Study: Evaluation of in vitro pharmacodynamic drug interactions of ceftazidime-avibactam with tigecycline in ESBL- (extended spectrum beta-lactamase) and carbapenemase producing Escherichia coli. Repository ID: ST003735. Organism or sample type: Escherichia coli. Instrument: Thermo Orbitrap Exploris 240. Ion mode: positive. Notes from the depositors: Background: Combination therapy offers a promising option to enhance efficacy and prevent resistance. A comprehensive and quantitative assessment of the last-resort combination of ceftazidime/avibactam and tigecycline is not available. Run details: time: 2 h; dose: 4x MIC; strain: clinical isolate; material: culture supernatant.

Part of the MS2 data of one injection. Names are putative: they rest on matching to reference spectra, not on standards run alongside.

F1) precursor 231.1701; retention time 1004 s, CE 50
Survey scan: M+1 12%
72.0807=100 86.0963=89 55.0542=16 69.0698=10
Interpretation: [M+H]+ of ValylIsoleucine (C11H22N2O3); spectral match. CCC(C)C(NC(=O)C(N)C(C)C)C(=O)O Isomers are not excluded. Belongs to Organic acids and derivatives / Carboxylic acids and derivatives.
Annotated peaks: m/z 55.0542 C4H7+ (loss of C7H16N2O3); m/z 72.0807 C4H10N+ (loss of C7H13NO3); m/z 86.0963 C5H12N+ (loss of C6H11NO3)

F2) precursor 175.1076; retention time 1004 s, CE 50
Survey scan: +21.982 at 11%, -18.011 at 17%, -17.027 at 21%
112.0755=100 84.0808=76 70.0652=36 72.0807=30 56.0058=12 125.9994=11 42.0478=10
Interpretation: The ion is C7H15N2O3+. Likely class: Carboxylic acids and derivatives.
Ranked candidates for C7H14N2O3 [M+H]+: N-epsilon-Formyl-L-lysine, NC(CCCCNC=O)C(=O)O, p=0.20; none of these, p=0.80
Annotated peaks: m/z 70.0652 C4H8N+ (loss of C3H7NO3); m/z 72.0807 C4H10N+ (loss of C3H5NO3); m/z 84.0808 C5H10N+ (loss of C2H5NO3); m/z 112.0755 C6H10NO+ (loss of CH5NO2)

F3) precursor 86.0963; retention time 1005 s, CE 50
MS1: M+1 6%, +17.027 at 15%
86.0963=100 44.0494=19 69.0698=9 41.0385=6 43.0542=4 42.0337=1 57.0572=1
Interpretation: The ion is C5H12N+. May be an in-source fragment.
Annotated peaks: m/z 41.0385 C3H5+ (loss of C2H7N); m/z 42.0337 C2H4N+ (loss of C3H8); m/z 43.0542 C3H7+ (loss of C2H5N); m/z 44.0494 C2H6N+ (loss of C3H6); m/z 69.0698 C5H9+ (loss of NH3); m/z 86.0963 precursor

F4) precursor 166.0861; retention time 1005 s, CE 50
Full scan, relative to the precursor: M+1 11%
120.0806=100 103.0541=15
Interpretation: C9H11NO2, seen as [M+H]+. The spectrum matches Phenylalanine, NC(Cc1ccccc1)C(=O)O (MSI level 2). (Organic acids and derivatives / Carboxylic acids and derivatives).
Annotated peaks: m/z 103.0541 C8H7+ (loss of CH5NO2); m/z 120.0806 C8H10N+ (loss of CH2O2)

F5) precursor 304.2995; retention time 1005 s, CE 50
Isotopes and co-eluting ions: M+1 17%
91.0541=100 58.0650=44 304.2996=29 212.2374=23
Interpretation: The ion is C21H38N+. Likely class: Benzene and substituted derivatives.
Annotated peaks: m/z 58.0650 C3H8N+; m/z 91.0541 C7H7+; m/z 212.2374 C14H30N+ (loss of C7H8); m/z 304.2996 precursor

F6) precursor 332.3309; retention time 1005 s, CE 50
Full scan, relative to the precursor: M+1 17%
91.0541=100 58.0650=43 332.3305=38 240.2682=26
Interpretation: The ion is C23H42N+. Likely class: Benzene and substituted derivatives.
Annotated peaks: m/z 58.0650 C3H8N+; m/z 91.0541 C7H7+; m/z 240.2682 C16H34N+ (loss of C7H8); m/z 332.3305 precursor

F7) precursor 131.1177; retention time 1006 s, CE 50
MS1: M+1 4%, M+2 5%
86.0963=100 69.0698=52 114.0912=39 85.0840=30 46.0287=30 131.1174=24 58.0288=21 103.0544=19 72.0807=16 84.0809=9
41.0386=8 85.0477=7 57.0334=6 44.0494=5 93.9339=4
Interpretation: Ion C6H15N2O+, likely [M+H]+ of C6H14N2O; structure open. Likely class: Carboxylic acids and derivatives.
Ranked candidates for C6H14N2O [M+H]+: N-(5-aminopentyl)formamide, NCCCCCNC=O, p=0.45; none of these, p=0.55
Annotated peaks: m/z 41.0386 C3H5+ (loss of C3H10N2O); m/z 44.0494 C2H6N+ (loss of C4H9NO); m/z 46.0287 CH4NO+ (loss of C5H11N); m/z 57.0334 C3H5O+ (loss of C3H10N2); m/z 58.0288 C2H4NO+ (loss of C4H11N); m/z 69.0698 C5H9+ (loss of CH6N2O); m/z 72.0807 C4H10N+ (loss of C2H5NO); m/z 84.0809 C5H10N+ (loss of CH5NO); m/z 86.0963 C5H12N+ (loss of CH3NO); m/z 114.0912 C6H12NO+ (loss of NH3); m/z 131.1174 precursor

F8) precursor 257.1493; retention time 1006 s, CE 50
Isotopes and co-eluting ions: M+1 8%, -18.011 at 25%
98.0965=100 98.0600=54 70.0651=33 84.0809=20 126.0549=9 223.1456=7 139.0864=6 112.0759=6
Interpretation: Ion C12H21N2O4+, likely [M+H]+ of C12H20N2O4; structure open. Likely class: Carboxylic acids and derivatives.
Ranked candidates for C12H20N2O4 [M+H]+: CCC(C)C(NC(=O)CN1CCCC1=O)C(=O)O, p=0.10; CC(C)CC(NC(=O)C1CCCN1C=O)C(=O)O (in silico), p=0.06; CCC(C)C(NC(=O)C1CCCN1C=O)C(=O)O (in silico), p=0.05; CC(C)CC(NC(=O)CN1CCCC1=O)C(=O)O, p=0.03; none of these, p=0.76
Annotated peaks: m/z 70.0651 C4H8N+ (loss of C8H13NO4); m/z 84.0809 C5H10N+ (loss of C7H11NO4); m/z 98.0600 C5H8NO+ (loss of C7H13NO3); m/z 98.0965 C6H12N+ (loss of C6H9NO4); m/z 112.0759 C6H10NO+ (loss of C6H11NO3); m/z 126.0549 C6H8NO2+ (loss of C6H13NO2); m/z 139.0864 C7H11N2O+ (loss of C5H10O3)

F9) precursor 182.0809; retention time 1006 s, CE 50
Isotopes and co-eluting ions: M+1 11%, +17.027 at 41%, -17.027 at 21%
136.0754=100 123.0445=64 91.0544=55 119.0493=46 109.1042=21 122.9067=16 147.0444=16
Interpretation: C9H11NO3, seen as [M+H]+. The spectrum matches Tyrosine, NC(Cc1ccc(O)cc1)C(=O)O (MSI level 2). Belongs to Carboxylic acids and derivatives.
Annotated peaks: m/z 91.0544 C7H7+ benzyl/tropylium; m/z 119.0493 C8H7O+ (loss of CH5NO2); m/z 123.0445 C7H7O2+ (loss of C2H5NO); m/z 136.0754 C8H10NO+ tyrosine immonium; m/z 147.0444 C9H7O2+ (loss of H2O + NH3)

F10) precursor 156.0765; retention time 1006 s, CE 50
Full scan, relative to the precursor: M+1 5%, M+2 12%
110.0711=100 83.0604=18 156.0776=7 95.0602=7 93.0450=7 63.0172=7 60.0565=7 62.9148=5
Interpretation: The ion is C6H10N3O2+. Likely class: Carboxylic acids and derivatives. May be an in-source fragment.
Annotated peaks: m/z 83.0604 C4H7N2+ (loss of C2H3NO2); m/z 93.0450 C5H5N2+ (loss of CH5NO2); m/z 95.0602 C5H7N2+ (loss of CH3NO2); m/z 110.0711 C5H8N3+ (loss of CH2O2); m/z 156.0776 precursor

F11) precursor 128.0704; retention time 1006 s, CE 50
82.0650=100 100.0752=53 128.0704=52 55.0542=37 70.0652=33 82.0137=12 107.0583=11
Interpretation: The ion is C6H10NO2+.
Ranked candidates: O=C(O)C1=NCCCC1 as [M+H]+, p=0.31; Isoguvacine, O=C(O)C1=CCNCC1 as [M+H]+, p=0.07; O=C(O)C1CCC(O)CN1 as [M+H-H2O]+, p=0.04; 4-Methylene-proline, C=C1CNC(C(=O)O)C1 as [M+H]+, p=0.04; none of these, p=0.54
Annotated peaks: m/z 55.0542 C4H7+ (loss of C2H3NO2); m/z 70.0652 C4H8N+ (loss of C2H2O2); m/z 82.0650 C5H8N+ (loss of CH2O2); m/z 100.0752 C5H10NO+ (loss of CO); m/z 128.0704 precursor

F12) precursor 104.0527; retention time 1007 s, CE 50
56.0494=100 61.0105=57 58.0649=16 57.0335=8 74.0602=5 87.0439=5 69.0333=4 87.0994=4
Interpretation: The ion is C4H10NS+. May be an in-source fragment.
Annotated peaks: m/z 56.0494 C3H6N+ (loss of CH4S); m/z 58.0649 C3H8N+ (loss of CH2S); m/z 61.0105 C2H5S+ (loss of C2H5N)

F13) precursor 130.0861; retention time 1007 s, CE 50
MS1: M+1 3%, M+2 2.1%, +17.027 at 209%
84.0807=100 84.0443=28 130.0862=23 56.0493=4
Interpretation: The ion is C6H12NO2+. Likely class: Carboxylic acids and derivatives.
Annotated peaks: m/z 56.0493 C3H6N+ (loss of C3H6O2); m/z 84.0443 C4H6NO+ (loss of C2H6O); m/z 84.0807 C5H10N+ (loss of CH2O2); m/z 130.0862 precursor

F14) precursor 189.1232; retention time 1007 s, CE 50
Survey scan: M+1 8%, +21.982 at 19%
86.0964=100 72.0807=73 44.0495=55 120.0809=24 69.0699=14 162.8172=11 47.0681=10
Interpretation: Ion C8H17N2O3+, likely [M+H]+ of C8H16N2O3; structure open. Likely class: Carboxylic acids and derivatives.
Annotated peaks: m/z 44.0495 C2H6N+ (loss of C6H11NO3); m/z 69.0699 C5H9+ (loss of C3H8N2O3); m/z 72.0807 C4H10N+ (loss of C4H7NO3); m/z 86.0964 C5H12N+ (loss of C3H5NO3)

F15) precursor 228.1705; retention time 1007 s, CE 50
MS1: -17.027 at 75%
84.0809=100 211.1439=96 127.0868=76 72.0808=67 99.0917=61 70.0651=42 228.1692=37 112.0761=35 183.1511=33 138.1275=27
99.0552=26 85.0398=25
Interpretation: The ion is C11H22N3O2+.
Annotated peaks: m/z 70.0651 C4H8N+ (loss of C7H14N2O2); m/z 72.0808 C4H10N+ (loss of C7H12N2O2); m/z 84.0809 C5H10N+ (loss of C6H12N2O2); m/z 85.0398 C3H5N2O+ (loss of C8H17NO); m/z 99.0552 C4H7N2O+ (loss of C7H15NO); m/z 99.0917 C5H11N2+ (loss of C6H11NO2); m/z 112.0761 C6H10NO+ (loss of C5H12N2O); m/z 127.0868 C6H11N2O+ (loss of C5H11NO); m/z 138.1275 C9H16N+ (loss of C2H6N2O2); m/z 211.1439 C11H19N2O2+ (loss of NH3); m/z 228.1692 precursor

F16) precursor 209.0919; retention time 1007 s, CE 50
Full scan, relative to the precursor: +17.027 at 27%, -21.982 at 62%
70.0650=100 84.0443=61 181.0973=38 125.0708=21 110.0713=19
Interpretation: The ion is C10H13N2O3+. Likely class: Carboxylic acids and derivatives.
Ranked candidates: 1,7-diazatricyclo[7.3.0.03,7]dodecane-2,6,8-trione, O=C1C2CCC(=O)N2C(=O)C2CCCN12 as [M+H]+, p=0.21; Cyclo(Pro-Glu), O=C(O)CCC1NC(=O)C2CCCN2C1=O as [M+H-H2O]+, p=0.10; PyroGlu-Pro, O=C1CCC(C(=O)N2CCCC2C(=O)O)N1 as [M+H-H2O]+, p=0.06; none of these, p=0.63
Annotated peaks: m/z 70.0650 C4H8N+ (loss of C6H5NO3); m/z 84.0443 C4H6NO+ (loss of C6H7NO2); m/z 125.0708 C6H9N2O+ (loss of C4H4O2); m/z 181.0973 C9H13N2O2+ (loss of CO)

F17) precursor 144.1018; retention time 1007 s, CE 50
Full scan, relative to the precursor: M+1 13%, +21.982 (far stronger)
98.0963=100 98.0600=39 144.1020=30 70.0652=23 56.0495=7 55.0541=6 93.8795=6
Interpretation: The ion is C7H14NO2+.
Annotated peaks: m/z 55.0541 C4H7+ (loss of C3H7NO2); m/z 56.0495 C3H6N+ (loss of C4H8O2); m/z 70.0652 C4H8N+ (loss of C3H6O2); m/z 98.0600 C5H8NO+ (loss of C2H6O); m/z 98.0963 C6H12N+ (loss of CH2O2); m/z 144.1020 precursor

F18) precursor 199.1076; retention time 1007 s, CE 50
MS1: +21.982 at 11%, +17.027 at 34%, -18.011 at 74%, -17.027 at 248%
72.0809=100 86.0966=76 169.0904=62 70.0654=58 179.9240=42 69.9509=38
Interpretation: The ion is C9H15N2O3+.
Annotated peaks: m/z 70.0654 C4H8N+ (loss of C5H7NO3); m/z 72.0809 C4H10N+ (loss of C5H5NO3); m/z 86.0966 C5H12N+ (loss of C4H3NO3)
